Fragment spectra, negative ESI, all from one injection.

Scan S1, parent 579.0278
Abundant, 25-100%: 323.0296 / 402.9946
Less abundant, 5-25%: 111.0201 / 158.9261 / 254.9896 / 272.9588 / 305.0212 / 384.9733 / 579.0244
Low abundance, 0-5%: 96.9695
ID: [M-H]- of Uridine 5'-diphosphoglucuronic acid (C15H22N2O18P2); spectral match. O=C(O)C1OC(OP(=O)(O)OP(=O)(O)OCC2OC(n3ccc(O)nc3=O)C(O)C2O)C(O)C(O)C1O Regioisomers cannot be ruled out by MS2.
Annotated peaks: m/z 96.9695 H2O4P- | m/z 111.0201 C4H3N2O2- | m/z 305.0212 C14H10O6P- | m/z 402.9946 C9H13N2O12P2- (loss of C6H8O6) | m/z 579.0244 C15H21N2O18P2- precursor

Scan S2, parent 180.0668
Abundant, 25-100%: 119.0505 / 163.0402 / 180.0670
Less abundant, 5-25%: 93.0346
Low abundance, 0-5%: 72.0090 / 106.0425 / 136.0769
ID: Level 2: Tyrosine | C9H11NO3 | [M-H]- | NC(Cc1ccc(O)cc1)C(=O)O.
Annotated peaks: m/z 72.0090 C2H2NO2- (loss of C7H8O) | m/z 93.0346 C6H5O- (loss of C3H5NO2) | m/z 119.0505 C8H7O- (loss of CH3NO2) | m/z 136.0769 C8H10NO- (loss of CO2) | m/z 163.0402 C9H7O3- (loss of NH3) | m/z 180.0670 C9H10NO3- precursor

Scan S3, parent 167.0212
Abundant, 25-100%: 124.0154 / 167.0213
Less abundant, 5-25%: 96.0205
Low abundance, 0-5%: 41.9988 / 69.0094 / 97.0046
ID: Uric acid, C5H4N4O3, [M-H]-, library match (level 2). SMILES O=c1[nH]c(=O)c2[nH]c(=O)[nH]c2[nH]1.
Annotated peaks: m/z 41.9988 CNO- cyanate | m/z 69.0094 C2HN2O- (loss of C3H2N2O2) | m/z 96.0205 C3H2N3O- (loss of C2HNO2) | m/z 97.0046 C3HN2O2- (loss of C2H2N2O) | m/z 124.0154 C4H2N3O2- (loss of HNCO) | m/z 167.0213 C5H3N4O3- precursor

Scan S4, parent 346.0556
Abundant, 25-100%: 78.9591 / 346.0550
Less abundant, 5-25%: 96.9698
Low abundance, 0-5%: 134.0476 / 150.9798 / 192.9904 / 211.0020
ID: [M-H]- of adenosine 5'-monophosphate (C10H14N5O7P); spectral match. Nc1ncnc2c1ncn2C1OC(COP(=O)(O)O)C(O)C1O Alternative with the same formula: 3'-AMP (Nc1ncnc2c1ncn2C1OC(CO)C(OP(=O)(O)O)C1O). (Nucleosides, nucleotides, and analogues / Purine nucleotides).
Annotated peaks: m/z 78.9591 O3P- | m/z 96.9698 H2O4P- | m/z 134.0476 C5H4N5- | m/z 150.9798 C3H4O5P- (loss of C7H9N5O2) | m/z 192.9904 C5H6O6P- (loss of C5H7N5O) | m/z 346.0550 C10H13N5O7P- precursor

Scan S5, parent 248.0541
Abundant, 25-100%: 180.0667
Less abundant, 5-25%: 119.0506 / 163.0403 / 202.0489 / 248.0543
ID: The ion is C10H11NNaO5-. Likely class: Carboxylic acids and derivatives. Another ion of the same compound would help confirm this.
Annotated peaks: m/z 119.0506 C8H7O- (loss of C2H4NNaO4) | m/z 163.0403 C9H7O3- (loss of CH4NNaO2) | m/z 180.0667 C9H10NO3- (loss of CHNaO2) | m/z 202.0489 C9H9NNaO3- (loss of CH2O2) | m/z 248.0543 C10H11NNaO5- precursor

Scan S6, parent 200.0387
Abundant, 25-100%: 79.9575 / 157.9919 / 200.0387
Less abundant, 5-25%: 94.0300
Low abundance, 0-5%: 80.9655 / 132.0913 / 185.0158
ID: C8H10NO3S-; most likely C8H11NO3S as [M-H]-. No structure assigned.
Annotated peaks: m/z 94.0300 C5H4NO- (loss of C3H6O2S) | m/z 157.9919 C5H4NO3S- (loss of C3H6) | m/z 200.0387 C8H10NO3S- precursor
Structure candidates for C8H11NO3S [M-H]-, most likely first: 1-prop-2-enyl-2H-pyridine-3-sulfonic acid, C=CCN1C=CC=C(S(=O)(=O)O)C1, p=0.20 | 1-prop-2-enyl-2H-pyridine-5-sulfonic acid, C=CCN1C=C(S(=O)(=O)O)C=CC1, p=0.06 | 1-cyclopropyl-2H-pyridine-4-sulfonic acid, O=S(=O)(O)C1=CCN(C2CC2)C=C1, p=0.04 | not listed, p=0.70

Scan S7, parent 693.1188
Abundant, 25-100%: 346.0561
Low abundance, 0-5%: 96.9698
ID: The ion is C20H27N10O14P2-. Likely class: Purine nucleotides.
Annotated peaks: m/z 96.9698 H2O4P-

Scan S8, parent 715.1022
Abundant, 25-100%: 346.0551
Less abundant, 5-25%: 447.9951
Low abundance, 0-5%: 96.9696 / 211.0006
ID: The ion is C20H26N10NaO14P2-. Another ion of the same compound would help confirm this.
Annotated peaks: m/z 96.9696 H2O4P-

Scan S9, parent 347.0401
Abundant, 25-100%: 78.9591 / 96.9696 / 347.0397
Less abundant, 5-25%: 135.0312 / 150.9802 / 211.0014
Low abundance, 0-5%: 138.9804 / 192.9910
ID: Putatively Inosine-5'-monophosphate (C10H13N4O8P, [M-H]-): O=P(O)(O)OCC1OC(n2cnc3c(O)ncnc32)C(O)C1O. Belongs to Nucleosides, nucleotides, and analogues > Purine nucleotides.
Annotated peaks: m/z 78.9591 O3P- metaphosphate | m/z 96.9696 H2O4P- dihydrogen phosphate | m/z 135.0312 C5H3N4O- | m/z 150.9802 C3H4O5P- (loss of C7H8N4O3) | m/z 211.0014 C5H8O7P- (loss of C5H4N4O) | m/z 347.0397 C10H12N4O8P- precursor

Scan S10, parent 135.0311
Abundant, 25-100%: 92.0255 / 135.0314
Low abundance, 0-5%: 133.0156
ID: C5H3N4O-; most likely C5H4N4O as [M-H]-. No structure assigned.
Annotated peaks: m/z 92.0255 C4H2N3- (loss of HNCO) | m/z 135.0314 C5H3N4O- precursor
Structure candidates for C5H4N4O [M-H]-, most likely first: Hypoxanthine, Oc1ncnc2nc[nH]c12, p=0.26 | Allopurinol, Oc1ncnc2n[nH]cc12, p=0.16 | 2-Hydroxypurine, O=c1ncc2[nH]cnc2[nH]1, p=0.05 | not listed, p=0.53

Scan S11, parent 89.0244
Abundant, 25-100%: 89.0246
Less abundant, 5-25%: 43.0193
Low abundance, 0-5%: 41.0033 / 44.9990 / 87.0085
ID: The ion is C3H5O3-.
Annotated peaks: m/z 41.0033 C2HO- (loss of CH4O2) | m/z 43.0193 C2H3O- (loss of CH2O2) | m/z 44.9990 CHO2- (loss of C2H4O) | m/z 89.0246 C3H5O3- precursor

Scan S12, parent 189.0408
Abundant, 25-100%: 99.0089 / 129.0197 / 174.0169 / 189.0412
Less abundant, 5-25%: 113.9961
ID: The ion is C7H9O6-.
Annotated peaks: m/z 99.0089 C4H3O3- (loss of C3H6O3) | m/z 113.9961 C4H2O4-• | m/z 129.0197 C5H5O4- (loss of C2H4O2) | m/z 174.0169 C6H6O6-• | m/z 189.0412 C7H9O6- precursor
